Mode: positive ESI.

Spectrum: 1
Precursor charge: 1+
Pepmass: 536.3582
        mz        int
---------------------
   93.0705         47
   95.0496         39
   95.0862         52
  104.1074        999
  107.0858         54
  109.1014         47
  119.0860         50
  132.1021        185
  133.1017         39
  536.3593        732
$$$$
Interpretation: Ion formula C30H50NO7+; adduct and structure open. It comes off at 9.9 min.
Peaks: 93.0705 C7H9+; 95.0862 C7H11+; 104.1074 C5H14NO+; 107.0858 C8H11+; 109.1014 C8H13+; 119.0860 C9H11+; 132.1021 C6H14NO2+; 536.3593 C30H50NO7+ (precursor)

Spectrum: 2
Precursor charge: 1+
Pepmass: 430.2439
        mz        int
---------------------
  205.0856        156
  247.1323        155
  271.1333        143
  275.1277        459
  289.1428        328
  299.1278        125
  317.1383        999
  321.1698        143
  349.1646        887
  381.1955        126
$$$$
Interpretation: Ion C21H36NO8+, likely [M+NH4]+ of C21H32O8; structure open. It comes off at 9.6 min.
Peaks: 205.0856 C12H13O3+; 299.1278 C18H19O4+; 317.1383 C18H21O5+; 321.1698 C18H25O5+; 349.1646 C19H25O6+ (C2H11NO2 lost)

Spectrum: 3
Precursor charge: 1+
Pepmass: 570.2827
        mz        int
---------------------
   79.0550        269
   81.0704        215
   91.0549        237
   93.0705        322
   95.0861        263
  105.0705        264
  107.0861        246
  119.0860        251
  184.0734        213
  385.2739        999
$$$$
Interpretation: [M+H]+ of C28H44NO9P. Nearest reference: LPS 22:6; the fit is partial. It comes off at 9.9 min.
Peaks: 91.0549 C7H7+; 93.0705 C7H9+; 95.0861 C7H11+; 105.0705 C8H9+; 107.0861 C8H11+; 119.0860 C9H11+

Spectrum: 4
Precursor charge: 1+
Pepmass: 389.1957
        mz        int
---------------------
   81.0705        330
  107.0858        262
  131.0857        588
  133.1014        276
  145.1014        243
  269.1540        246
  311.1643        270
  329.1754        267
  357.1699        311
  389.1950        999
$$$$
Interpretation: Ion formula C22H29O6+; adduct and structure open. It comes off at 9.5 min.
Peaks: 81.0705 C6H9+; 107.0858 C8H11+; 131.0857 C10H11+; 133.1014 C10H13+; 145.1014 C11H13+; 269.1540 C18H21O2+; 311.1643 C20H23O3+ (C2H6O3 lost); 329.1754 C20H25O4+ (C2H4O2 lost); 357.1699 C21H25O5+ (CH4O lost); 389.1950 C22H29O6+ (precursor)

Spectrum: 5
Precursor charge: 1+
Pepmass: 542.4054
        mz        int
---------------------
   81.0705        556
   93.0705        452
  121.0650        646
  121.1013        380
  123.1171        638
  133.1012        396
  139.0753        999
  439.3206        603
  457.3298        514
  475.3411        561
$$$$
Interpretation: Ion C30H56NO7+, likely [M+NH4]+ of C30H52O7; structure open. It comes off at 9.3 min.
Peaks: 81.0705 C6H9+; 93.0705 C7H9+; 121.0650 C8H9O+; 121.1013 C9H13+; 123.1171 C9H15+; 133.1012 C10H13+; 139.0753 C8H11O2+; 439.3206 C29H43O3+

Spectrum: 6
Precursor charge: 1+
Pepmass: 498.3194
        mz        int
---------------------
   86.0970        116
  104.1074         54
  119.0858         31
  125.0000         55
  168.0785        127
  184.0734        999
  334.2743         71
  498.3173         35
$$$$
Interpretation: Ion C23H49NO8P+, likely [M+H]+ of C23H48NO8P; structure open. Likely class: Glycerophospholipids. It comes off at 9.4 min.
Peaks: 86.0970 C5H12N+; 104.1074 C5H14NO+; 125.0000 C2H6O4P+; 168.0785 C5H15NO3P+; 184.0734 C5H15NO4P+; 334.2743 C21H36NO2+; 498.3173 C23H49NO8P+ (precursor)

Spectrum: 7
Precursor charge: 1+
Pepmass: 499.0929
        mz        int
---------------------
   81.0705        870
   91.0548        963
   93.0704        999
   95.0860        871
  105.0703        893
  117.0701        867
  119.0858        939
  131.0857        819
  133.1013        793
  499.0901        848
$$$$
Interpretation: Level 4: C17H23O17+. It comes off at 9.3 min.
Peaks: 81.0705 C6H9+; 91.0548 C7H7+; 93.0704 C7H9+; 95.0860 C7H11+; 105.0703 C8H9+; 117.0701 C9H9+; 119.0858 C9H11+; 131.0857 C10H11+; 133.1013 C10H13+; 499.0901 C17H23O17+ (precursor)

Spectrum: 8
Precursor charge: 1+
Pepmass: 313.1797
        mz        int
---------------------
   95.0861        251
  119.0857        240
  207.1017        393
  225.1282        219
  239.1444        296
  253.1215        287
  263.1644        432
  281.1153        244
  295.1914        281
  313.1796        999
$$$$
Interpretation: Ion formula C20H25O3+; adduct and structure open. It comes off at 9.9 min.
Peaks: 95.0861 C7H11+; 119.0857 C9H11+; 207.1017 C12H15O3+; 225.1282 C16H17O+ (C4H8O2 lost); 239.1444 C17H19O+ (C3H6O2 lost); 263.1644 C16H23O3+ (C4H2 lost); 313.1796 C20H25O3+ (precursor)

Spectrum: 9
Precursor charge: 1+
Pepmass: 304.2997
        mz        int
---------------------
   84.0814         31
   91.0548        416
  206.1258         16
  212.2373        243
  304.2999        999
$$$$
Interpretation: Ion formula C21H38N+; adduct and structure open. It comes off at 10.0 min.
Peaks: 84.0814 C5H10N+; 91.0548 C7H7+; 212.2373 C14H30N+ (C7H8 lost); 304.2999 C21H38N+ (precursor)

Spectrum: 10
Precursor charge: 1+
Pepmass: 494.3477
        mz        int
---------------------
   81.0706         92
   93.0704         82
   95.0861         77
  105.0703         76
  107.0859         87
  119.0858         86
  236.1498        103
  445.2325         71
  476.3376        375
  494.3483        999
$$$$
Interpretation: [M+H]+ of LDGTS 18:4, C28H47NO6 (rule-based lipid annotation). It comes off at 9.7 min.
Peaks: 81.0706 C6H9+; 93.0704 C7H9+; 95.0861 C7H11+; 105.0703 C8H9+; 107.0859 C8H11+; 119.0858 C9H11+; 236.1498 C10H22NO5+; 476.3376 C28H46NO5+ (H2O lost); 494.3483 C28H48NO6+ (precursor)

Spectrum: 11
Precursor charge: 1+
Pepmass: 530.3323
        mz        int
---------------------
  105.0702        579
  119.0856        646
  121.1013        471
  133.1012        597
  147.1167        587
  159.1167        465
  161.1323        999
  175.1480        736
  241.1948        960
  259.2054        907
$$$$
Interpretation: Ion C27H48NO9+, likely [M+NH4]+ of C27H44O9; structure open. It comes off at 9.8 min.
Peaks: 105.0702 C8H9+; 119.0856 C9H11+; 121.1013 C9H13+; 133.1012 C10H13+; 147.1167 C11H15+; 159.1167 C12H15+; 161.1323 C12H17+; 175.1480 C13H19+; 241.1948 C18H25+

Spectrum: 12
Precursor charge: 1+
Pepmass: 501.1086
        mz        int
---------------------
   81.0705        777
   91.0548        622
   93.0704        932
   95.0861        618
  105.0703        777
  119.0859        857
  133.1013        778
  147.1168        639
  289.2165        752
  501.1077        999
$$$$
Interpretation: Precursor ion composition C17H25O17+; no structure assigned. It comes off at 9.6 min.
Peaks: 81.0705 C6H9+; 91.0548 C7H7+; 93.0704 C7H9+; 95.0861 C7H11+; 105.0703 C8H9+; 119.0859 C9H11+; 133.1013 C10H13+; 147.1168 C11H15+; 501.1077 C17H25O17+ (precursor)

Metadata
Source given for the study: environmental samples
MS platform: Q Exactive
Material: seawater dissolved organic matter
Setting: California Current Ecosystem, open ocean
Extract: solid-phase extraction, PPL cartridge
Study: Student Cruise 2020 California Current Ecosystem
Keywords: DOM, Ocean, CCE
